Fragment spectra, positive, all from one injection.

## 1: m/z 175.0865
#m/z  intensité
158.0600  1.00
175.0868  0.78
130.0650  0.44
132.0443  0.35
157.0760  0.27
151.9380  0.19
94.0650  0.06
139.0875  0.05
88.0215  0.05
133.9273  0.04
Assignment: Ion formula C10H11N2O+; adduct and structure open. Possibly formed in the source. Estimated probability 0.99. It comes off at 437 s.
Peaks:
94.0650 = C6H8N+ loss of C4H3NO
130.0650 = C9H8N+ loss of CH3NO
132.0443 = C8H6NO+ loss of C2H5N
157.0760 = C10H9N2+ loss of H2O
158.0600 = C10H8NO+ loss of NH3
175.0868 = C10H11N2O+ precursor

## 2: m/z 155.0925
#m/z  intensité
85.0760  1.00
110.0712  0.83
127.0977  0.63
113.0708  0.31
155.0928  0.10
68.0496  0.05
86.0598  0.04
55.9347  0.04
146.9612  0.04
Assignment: Ion C6H11N4O+, likely [M+H]+ of C6H10N4O; structure open. Estimated probability 0.73. It comes off at 146 s.
Peaks:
68.0496 = C4H6N+ loss of C2H5N3O
85.0760 = C4H9N2+ loss of C2H2N2O
86.0598 = C4H8NO+ loss of C2H3N3
110.0712 = C5H8N3+ loss of CH3NO
113.0708 = C5H9N2O+ loss of CH2N2
127.0977 = C5H11N4+ loss of CO
155.0928 = C6H11N4O+ precursor

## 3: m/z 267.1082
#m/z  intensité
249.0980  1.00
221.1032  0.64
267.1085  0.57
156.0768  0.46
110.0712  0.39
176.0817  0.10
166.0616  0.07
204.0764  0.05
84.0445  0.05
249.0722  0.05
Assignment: Ion formula C11H15N4O4+; adduct and structure open. Class: Carboxylic acids and derivatives. Estimated probability 1.00. It comes off at 143 s.
Peaks:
84.0445 = C4H6NO+
110.0712 = C5H8N3+
156.0768 = C6H10N3O2+
166.0616 = C7H8N3O2+
176.0817 = C9H10N3O+ loss of C2H5NO3
204.0764 = C10H10N3O2+ loss of CH5NO2
221.1032 = C10H13N4O2+ loss of CH2O2
249.0980 = C11H13N4O3+ loss of H2O
267.1085 = C11H15N4O4+ precursor
Ranked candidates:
O=C1CCC(C(=O)NC(Cc2cnc[nH]2)C(=O)O)N1 as [M+H]+: 0.06
Glutamylhistidine, NC(CCC(=O)O)C(=O)NC(Cc1c[nH]cn1)C(=O)O as [M+H-H2O]+: 0.06
not listed: 0.88

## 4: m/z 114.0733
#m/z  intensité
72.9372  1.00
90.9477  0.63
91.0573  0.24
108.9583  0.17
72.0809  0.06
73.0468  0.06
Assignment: No confident match or formula. It comes off at 33 s.

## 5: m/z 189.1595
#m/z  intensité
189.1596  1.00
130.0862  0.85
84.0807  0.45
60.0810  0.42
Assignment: Ion formula C9H21N2O2+; adduct and structure open. Class: Carboxylic acids and derivatives. Estimated probability 1.00. It comes off at 89 s.
Peaks:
60.0810 = C3H10N+
84.0807 = C5H10N+
130.0862 = C6H12NO2+ loss of C3H9N
189.1596 = C9H21N2O2+ precursor

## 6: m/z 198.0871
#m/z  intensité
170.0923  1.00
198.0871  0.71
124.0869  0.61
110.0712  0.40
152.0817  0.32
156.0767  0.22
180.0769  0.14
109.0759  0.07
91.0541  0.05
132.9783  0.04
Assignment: Ion formula C8H12N3O3+; adduct and structure open. Class: Carboxylic acids and derivatives. Estimated probability 1.00. It comes off at 124 s.
Peaks:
91.0541 = C7H7+
109.0759 = C6H9N2+ loss of C2H3NO3
110.0712 = C5H8N3+ loss of C3H4O3
124.0869 = C6H10N3+ loss of C2H2O3
152.0817 = C7H10N3O+ loss of CH2O2
156.0767 = C6H10N3O2+ loss of C2H2O
170.0923 = C7H12N3O2+ loss of CO
180.0769 = C8H10N3O2+ loss of H2O
198.0871 = C8H12N3O3+ precursor

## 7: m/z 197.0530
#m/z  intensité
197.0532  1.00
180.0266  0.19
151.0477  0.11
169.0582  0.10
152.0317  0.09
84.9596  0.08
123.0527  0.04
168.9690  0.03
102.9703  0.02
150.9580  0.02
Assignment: Ion C6H10N2NaO4+, likely [M+Na]+ of C6H10N2O4; structure open. Class: Carboxylic acids and derivatives. Estimated probability 0.98. It comes off at 130 s.
Peaks:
123.0527 = C4H8N2NaO+ loss of C2H2O3
151.0477 = C5H8N2NaO2+ loss of CH2O2
152.0317 = C5H7NNaO3+ loss of CH3NO
169.0582 = C5H10N2NaO3+ loss of CO
180.0266 = C6H7NNaO4+ loss of NH3
197.0532 = C6H10N2NaO4+ precursor
Ranked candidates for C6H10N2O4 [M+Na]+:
5-amino-2-formamido-5-oxopentanoic acid, NC(=O)CCC(NC=O)C(=O)O (in silico): 0.20
4,4-diformamidobutanoic acid, O=CNC(CCC(=O)O)NC=O: 0.04
not listed: 0.76

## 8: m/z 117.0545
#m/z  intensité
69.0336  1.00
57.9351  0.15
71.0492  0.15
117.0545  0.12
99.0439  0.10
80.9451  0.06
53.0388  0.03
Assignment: Ion C5H9O3+, likely [M+H]+ of C5H8O3; structure open. Estimated probability 0.87. It comes off at 43 s.
Peaks:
69.0336 = C4H5O+ loss of CH4O2
71.0492 = C4H7O+ loss of CH2O2
99.0439 = C5H7O2+ loss of H2O
117.0545 = C5H9O3+ precursor
Ranked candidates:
3,7-dioxabicyclo[4.1.0]heptan-5-ol, OC1COCC2OC12 as [M+H]+: 0.05
2,5-Anhydro-xylitol, OCC1OCC(O)C1O as [M+H-H2O]+: 0.04
2-(hydroxymethyl)-2,3-dihydrofuran-3-ol, OCC1OC=CC1O as [M+H]+: 0.04
2,6-dioxabicyclo[3.2.0]heptan-4-ol, OC1COC2COC12 as [M+H]+: 0.03
not listed: 0.84

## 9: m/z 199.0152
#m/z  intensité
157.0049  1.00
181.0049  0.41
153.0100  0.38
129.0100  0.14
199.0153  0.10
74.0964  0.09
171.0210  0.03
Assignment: Ion formula C9H8ClO3+; adduct and structure open. Estimated probability 1.00. It comes off at 428 s.
Peaks:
129.0100 = C6H6ClO+ loss of C3H2O2
153.0100 = C8H6ClO+ loss of CH2O2
157.0049 = C7H6ClO2+ loss of C2H2O
181.0049 = C9H6ClO2+ loss of H2O
199.0153 = C9H8ClO3+ precursor

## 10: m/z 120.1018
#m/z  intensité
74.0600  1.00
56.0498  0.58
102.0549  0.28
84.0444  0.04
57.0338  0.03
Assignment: Ion C5H14NO2+, likely [M+H]+ of C5H13NO2; structure open. Estimated probability 0.98. It comes off at 93 s.
Peaks:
56.0498 = C3H6N+ loss of C2H8O2
74.0600 = C3H8NO+ loss of C2H6O
Ranked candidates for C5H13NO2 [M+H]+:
2-(ethylamino)propane-1,1-diol, CCNC(C)C(O)O: 0.35
not listed: 0.65

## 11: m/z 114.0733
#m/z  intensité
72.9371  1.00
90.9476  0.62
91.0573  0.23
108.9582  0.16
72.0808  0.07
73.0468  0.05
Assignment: No confident match or formula. It comes off at 3 s.

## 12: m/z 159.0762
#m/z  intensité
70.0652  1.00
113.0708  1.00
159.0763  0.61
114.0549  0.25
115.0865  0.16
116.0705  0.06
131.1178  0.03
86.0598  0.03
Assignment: Ion formula C6H11N2O3+; adduct and structure open. Class: Carboxylic acids and derivatives. Estimated probability 1.00. It comes off at 98 s.
Peaks:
70.0652 = C4H8N+ loss of C2H3NO3
113.0708 = C5H9N2O+ loss of CH2O2
114.0549 = C5H8NO2+ loss of CH3NO
115.0865 = C5H11N2O+ loss of CO2
116.0705 = C5H10NO2+ loss of HNCO
159.0763 = C6H11N2O3+ precursor

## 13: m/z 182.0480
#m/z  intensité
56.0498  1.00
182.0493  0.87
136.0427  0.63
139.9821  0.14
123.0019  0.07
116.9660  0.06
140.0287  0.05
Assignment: Ion formula C5H12NO4S+; adduct and structure open. Possibly formed in the source. Estimated probability 0.94. It comes off at 163 s.
Peaks:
56.0498 = C3H6N+
136.0427 = C4H10NO2S+ loss of CH2O2
182.0493 = C5H12NO4S+ precursor

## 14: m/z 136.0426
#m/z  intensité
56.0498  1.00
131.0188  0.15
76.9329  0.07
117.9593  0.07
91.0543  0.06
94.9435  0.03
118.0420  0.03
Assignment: Ion formula C4H10NO2S+; adduct and structure open. Possibly formed in the source. Estimated probability 0.95. It comes off at 159 s.
Peaks:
56.0498 = C3H6N+ loss of CH4O2S

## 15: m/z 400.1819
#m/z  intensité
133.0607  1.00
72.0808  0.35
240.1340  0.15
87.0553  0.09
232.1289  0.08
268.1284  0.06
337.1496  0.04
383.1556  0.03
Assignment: Ion C16H26N5O7+, likely [M+H]+ of C16H25N5O7; structure open. Class: Polypeptides. Estimated probability 0.95. It comes off at 432 s.
Peaks:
72.0808 = C4H10N+
87.0553 = C3H7N2O+
133.0607 = C4H9N2O3+
232.1289 = C9H18N3O4+
240.1340 = C11H18N3O3+
268.1284 = C12H18N3O4+
337.1496 = C15H21N4O5+ loss of CH5NO2

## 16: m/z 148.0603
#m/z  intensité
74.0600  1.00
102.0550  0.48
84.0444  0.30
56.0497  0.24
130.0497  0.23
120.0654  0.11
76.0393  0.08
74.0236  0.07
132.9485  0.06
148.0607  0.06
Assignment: Ion C5H10NO4+, likely [M+H]+ of C5H9NO4; structure open. Class: Carboxylic acids and derivatives. Estimated probability 0.95. It comes off at 161 s.
Peaks:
56.0497 = C3H6N+ loss of C2H4O4
74.0236 = C2H4NO2+ loss of C3H6O2
74.0600 = C3H8NO+ loss of C2H2O3
76.0393 = C2H6NO2+ loss of C3H4O2
84.0444 = C4H6NO+ loss of CH2O2 + H2O
102.0550 = C4H8NO2+ loss of CH2O2
120.0654 = C4H10NO3+ loss of CO
130.0497 = C5H8NO3+ loss of H2O
148.0607 = C5H10NO4+ precursor
Ranked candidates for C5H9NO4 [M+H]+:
2-formamido-3-hydroxybutanoic acid, CC(O)C(NC=O)C(=O)O: 0.38
not listed: 0.62

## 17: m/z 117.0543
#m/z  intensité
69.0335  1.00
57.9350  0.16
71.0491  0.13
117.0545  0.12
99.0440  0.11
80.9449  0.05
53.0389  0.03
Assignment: Ion C5H9O3+, likely [M+H]+ of C5H8O3; structure open. Estimated probability 0.87. It comes off at 1 s.
Peaks:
69.0335 = C4H5O+ loss of CH4O2
71.0491 = C4H7O+ loss of CH2O2
99.0440 = C5H7O2+ loss of H2O
117.0545 = C5H9O3+ precursor
Ranked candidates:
3,7-dioxabicyclo[4.1.0]heptan-5-ol, OC1COCC2OC12 as [M+H]+: 0.05
2,5-Anhydro-xylitol, OCC1OCC(O)C1O as [M+H-H2O]+: 0.04
2-(hydroxymethyl)-2,3-dihydrofuran-3-ol, OCC1OC=CC1O as [M+H]+: 0.04
2,6-dioxabicyclo[3.2.0]heptan-4-ol, OC1COC2COC12 as [M+H]+: 0.03
not listed: 0.84

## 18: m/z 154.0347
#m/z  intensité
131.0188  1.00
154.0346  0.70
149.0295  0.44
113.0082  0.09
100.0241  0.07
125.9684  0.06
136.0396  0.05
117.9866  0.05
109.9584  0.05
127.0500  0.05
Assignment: Unknown. It comes off at 163 s.

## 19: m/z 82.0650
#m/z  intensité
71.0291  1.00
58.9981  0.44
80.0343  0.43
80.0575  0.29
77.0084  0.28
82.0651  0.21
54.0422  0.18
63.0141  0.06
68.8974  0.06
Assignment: Unknown. It comes off at 344 s.

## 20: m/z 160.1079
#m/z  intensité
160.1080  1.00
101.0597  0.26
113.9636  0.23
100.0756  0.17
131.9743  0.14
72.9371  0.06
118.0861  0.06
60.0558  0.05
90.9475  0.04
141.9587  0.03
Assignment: Ion C6H14N3O2+, likely [M+H]+ of C6H13N3O2; structure open. Estimated probability 0.94. It comes off at 242 s.
Peaks:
100.0756 = C5H10NO+ loss of CH4N2O
101.0597 = C5H9O2+ loss of CH5N3
118.0861 = C5H12NO2+ loss of CH2N2
160.1080 = C6H14N3O2+ precursor
Ranked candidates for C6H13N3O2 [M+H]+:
delta-guanidinovaleric acid, N=C(N)NCCCCC(=O)O: 0.49
not listed: 0.51

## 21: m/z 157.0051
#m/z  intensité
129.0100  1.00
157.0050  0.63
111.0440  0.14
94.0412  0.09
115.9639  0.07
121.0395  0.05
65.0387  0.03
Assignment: Ion C7H6ClO2+, likely [M+H]+ of C7H5ClO2; structure open. Estimated probability 0.97. It comes off at 428 s.
Peaks:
129.0100 = C6H6ClO+ loss of CO
157.0050 = C7H6ClO2+ precursor

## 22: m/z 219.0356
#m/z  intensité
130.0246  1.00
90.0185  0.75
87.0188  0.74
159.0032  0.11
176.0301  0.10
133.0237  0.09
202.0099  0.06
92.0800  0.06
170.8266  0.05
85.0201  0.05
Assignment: Ion C5H7N4O6+, likely [M+H]+ of C5H6N4O6; structure open. Estimated probability 0.84. It comes off at 210 s.
Peaks:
87.0188 = C2H3N2O2+
90.0185 = C2H4NO3+
130.0246 = C3H4N3O3+ loss of C2H3NO3
133.0237 = C3H5N2O4+ loss of C2H2N2O2
159.0032 = C4H3N2O5+ loss of CH4N2O
176.0301 = C4H6N3O5+ loss of HNCO
202.0099 = C5H4N3O6+ loss of NH3
Ranked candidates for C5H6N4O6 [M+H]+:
NC(=O)NC(=O)NC(=O)NC(=O)C(=O)O (in silico): 0.14
not listed: 0.86

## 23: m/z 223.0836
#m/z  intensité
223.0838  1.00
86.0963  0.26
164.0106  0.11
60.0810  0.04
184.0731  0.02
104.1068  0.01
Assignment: Ion C7H16N2O4P+, likely [M]+ of C7H16N2O4P; structure open. Estimated probability 0.95. It comes off at 108 s.
Peaks:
60.0810 = C3H10N+
86.0963 = C5H12N+
164.0106 = C4H7NO4P+ loss of C3H9N
184.0731 = C5H15NO4P+ loss of C2HN
223.0838 = C7H16N2O4P+ precursor
Ranked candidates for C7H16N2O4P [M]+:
C[N+](C)(C)CCOP(=O)(O)OCC#N (in silico): 0.23
not listed: 0.77

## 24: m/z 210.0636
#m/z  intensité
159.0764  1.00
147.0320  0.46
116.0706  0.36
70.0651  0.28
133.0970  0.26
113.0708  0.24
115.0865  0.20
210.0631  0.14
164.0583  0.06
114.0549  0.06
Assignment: Ion C6H13ClN3O3+, likely [M+H]+ of C6H12ClN3O3; structure open. Class: Carboxylic acids and derivatives. Estimated probability 0.96. It comes off at 132 s.
Peaks:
70.0651 = C4H8N+
113.0708 = C5H9N2O+ loss of CH4ClNO2
114.0549 = C5H8NO2+ loss of CH5ClN2O
115.0865 = C5H11N2O+ loss of CH2ClNO2
116.0706 = C5H10NO2+ loss of CH3ClN2O
133.0970 = C5H13N2O2+ loss of CClNO
147.0320 = C5H8ClN2O+ loss of CH5NO2
159.0764 = C6H11N2O3+ loss of H2ClN
164.0583 = C5H11ClN3O+ loss of CH2O2
210.0631 = C6H13ClN3O3+ precursor
Ranked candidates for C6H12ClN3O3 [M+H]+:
NC(CCCNC(=O)NCl)C(=O)O (in silico): 0.23
not listed: 0.77

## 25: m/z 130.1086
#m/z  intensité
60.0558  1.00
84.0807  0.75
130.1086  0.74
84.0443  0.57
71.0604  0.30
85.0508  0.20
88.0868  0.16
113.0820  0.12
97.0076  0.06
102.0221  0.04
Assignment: Ion C4H12N5+, likely [M+H]+ of C4H11N5; structure open. Class: Organonitrogen compounds. Estimated probability 0.98. It comes off at 117 s.
Peaks:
71.0604 = C3H7N2+ loss of CH5N3
88.0868 = C3H10N3+ loss of CH2N2
113.0820 = C4H9N4+ loss of NH3
130.1086 = C4H12N5+ precursor

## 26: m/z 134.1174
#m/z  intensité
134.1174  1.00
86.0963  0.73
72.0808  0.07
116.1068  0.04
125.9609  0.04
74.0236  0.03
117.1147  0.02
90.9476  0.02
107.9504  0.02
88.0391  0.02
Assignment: Ion formula C6H16NO2+; adduct and structure open. Class: Organonitrogen compounds. Estimated probability 1.00. It comes off at 160 s.
Peaks:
72.0808 = C4H10N+ loss of C2H6O2
86.0963 = C5H12N+ loss of CH4O2
116.1068 = C6H14NO+ loss of H2O
134.1174 = C6H16NO2+ precursor

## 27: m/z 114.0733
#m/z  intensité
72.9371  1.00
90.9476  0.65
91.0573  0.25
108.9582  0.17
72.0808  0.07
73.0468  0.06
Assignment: Not annotated. It comes off at 47 s.

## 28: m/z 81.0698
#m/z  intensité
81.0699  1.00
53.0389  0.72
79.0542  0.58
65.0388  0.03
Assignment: Ion formula C6H9+; adduct and structure open. Estimated probability 0.99. It comes off at 5 s.
Peaks:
53.0389 = C4H5+ loss of C2H4
81.0699 = C6H9+ precursor

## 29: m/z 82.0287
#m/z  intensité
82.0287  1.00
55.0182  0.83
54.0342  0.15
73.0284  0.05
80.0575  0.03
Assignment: Ion formula C4H4NO+; adduct and structure open. Estimated probability 1.00. It comes off at 147 s.
Peaks:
54.0342 = C3H4N+ loss of CO
55.0182 = C3H3O+ loss of HCN
82.0287 = C4H4NO+ precursor

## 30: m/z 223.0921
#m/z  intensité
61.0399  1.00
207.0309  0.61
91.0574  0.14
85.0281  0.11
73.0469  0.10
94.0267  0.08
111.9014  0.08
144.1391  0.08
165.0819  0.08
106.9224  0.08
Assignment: Ion C7H15N2O6+, likely [M+H]+ of C7H14N2O6; structure open. Class: Organooxygen compounds. Estimated probability 0.93. It comes off at 95 s.
Peaks:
85.0281 = C4H5O2+
Ranked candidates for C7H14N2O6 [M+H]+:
NC(=O)NC1OC(CO)C(O)C(O)C1O: 0.35
N=C(N)OC1OC(CO)C(O)C(O)C1O (in silico): 0.08
not listed: 0.57

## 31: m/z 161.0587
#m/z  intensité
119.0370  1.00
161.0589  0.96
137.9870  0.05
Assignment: Ion formula C5H10ClN4+; adduct and structure open. Estimated probability 0.93. It comes off at 441 s.
Peaks:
119.0370 = C4H8ClN2+ loss of CH2N2
161.0589 = C5H10ClN4+ precursor

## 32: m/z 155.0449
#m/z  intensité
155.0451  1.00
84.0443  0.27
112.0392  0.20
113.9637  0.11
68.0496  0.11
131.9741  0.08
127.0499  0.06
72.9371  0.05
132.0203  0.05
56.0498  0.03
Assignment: Ion formula C6H7N2O3+; adduct and structure open. Estimated probability 1.00. It comes off at 158 s.
Peaks:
56.0498 = C3H6N+ loss of C3HNO3
68.0496 = C4H6N+ loss of C2HNO3
84.0443 = C4H6NO+ loss of C2HNO2
112.0392 = C5H6NO2+ loss of HNCO
127.0499 = C5H7N2O2+ loss of CO
155.0451 = C6H7N2O3+ precursor
Ranked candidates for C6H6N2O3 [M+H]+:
2-(2,4-dioxo-1H-pyrimidin-5-yl)acetaldehyde, O=CCc1c[nH]c(=O)[nH]c1=O: 0.11
not listed: 0.89

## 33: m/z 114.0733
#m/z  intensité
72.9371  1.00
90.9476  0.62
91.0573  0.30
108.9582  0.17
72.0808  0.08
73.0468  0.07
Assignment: No confident match or formula. It comes off at 246 s.

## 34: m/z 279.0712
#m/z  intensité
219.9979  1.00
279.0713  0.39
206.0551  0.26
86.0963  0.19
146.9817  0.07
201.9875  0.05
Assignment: Ion C7H17N2NaO6P+, likely [M+Na]+ of C7H17N2O6P; structure open. Estimated probability 0.98. It comes off at 91 s.
Peaks:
86.0963 = C5H12N+
146.9817 = C2H5NaO4P+
206.0551 = C5H14NNaO4P+ loss of C2H3NO2
219.9979 = C4H8NNaO6P+ loss of C3H9N
279.0713 = C7H17N2NaO6P+ precursor
Ranked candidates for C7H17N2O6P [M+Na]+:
C[N+](C)(C)CCOP(=O)([O-])OCC(=O)NO (in silico): 0.10
not listed: 0.90

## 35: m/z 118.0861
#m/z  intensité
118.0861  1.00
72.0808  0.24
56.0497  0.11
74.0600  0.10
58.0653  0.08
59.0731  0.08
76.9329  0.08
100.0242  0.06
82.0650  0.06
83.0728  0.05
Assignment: Ion formula C5H12NO2+; adduct and structure open. Estimated probability 1.00. It comes off at 202 s.
Peaks:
56.0497 = C3H6N+ loss of C2H6O2
58.0653 = C3H8N+ loss of C2H4O2
72.0808 = C4H10N+ loss of CH2O2
74.0600 = C3H8NO+ loss of C2H4O
82.0650 = C5H8N+ loss of 2 H2O
118.0861 = C5H12NO2+ precursor

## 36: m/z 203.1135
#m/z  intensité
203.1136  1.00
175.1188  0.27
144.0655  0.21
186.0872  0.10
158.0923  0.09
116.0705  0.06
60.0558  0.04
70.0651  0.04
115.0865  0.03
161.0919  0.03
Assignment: Level 3: related to the [M+H]+ ion of C4:0 N-Acyl Arginine, CCCC(=O)NC(CCCN=C(N)N)C(=O)O, with -C3H6 (-42.0470 Da). Formula C7H14N4O3, [M+H]+. It comes off at 133 s.
Peaks:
70.0651 = C4H8N+
115.0865 = C5H11N2O+ loss of C2H4N2O2
116.0705 = C5H10NO2+ loss of C2H5N3O
144.0655 = C6H10NO3+ loss of CH5N3
158.0923 = C6H12N3O2+ loss of CH3NO
161.0919 = C6H13N2O3+ loss of CH2N2
175.1188 = C6H15N4O2+ loss of CO
186.0872 = C7H12N3O3+ loss of NH3
203.1136 = C7H15N4O3+ precursor

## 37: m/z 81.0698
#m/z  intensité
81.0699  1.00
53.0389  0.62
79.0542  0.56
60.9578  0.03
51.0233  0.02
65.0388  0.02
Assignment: Ion formula C6H9+; adduct and structure open. Estimated probability 0.99. It comes off at 70 s.
Peaks:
53.0389 = C4H5+ loss of C2H4
81.0699 = C6H9+ precursor

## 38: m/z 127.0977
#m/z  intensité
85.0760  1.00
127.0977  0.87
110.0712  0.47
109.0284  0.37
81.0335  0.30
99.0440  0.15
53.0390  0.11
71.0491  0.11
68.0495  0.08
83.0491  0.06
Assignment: Ion C5H11N4+, likely [M+H]+ of C5H10N4; structure open. Estimated probability 0.91. It comes off at 151 s.
Peaks:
68.0495 = C4H6N+ loss of CH5N3
85.0760 = C4H9N2+ loss of CH2N2
110.0712 = C5H8N3+ loss of NH3
127.0977 = C5H11N4+ precursor
Ranked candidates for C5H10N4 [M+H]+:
2-(3-cyanopropyl)guanidine, N#CCCCN=C(N)N: 0.32
N=C(N)N1CCCC1=N (in silico): 0.06
5-methyl-4,5-dihydropyrimidine-2,6-diamine, CC1CN=C(N)N=C1N: 0.04
not listed: 0.58

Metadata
Organism or sample type: Homo sapiens
Preparation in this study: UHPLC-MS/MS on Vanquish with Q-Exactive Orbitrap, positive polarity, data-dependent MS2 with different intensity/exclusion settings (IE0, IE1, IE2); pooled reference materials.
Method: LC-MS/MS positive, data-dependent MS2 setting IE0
Material: serum
Dataset: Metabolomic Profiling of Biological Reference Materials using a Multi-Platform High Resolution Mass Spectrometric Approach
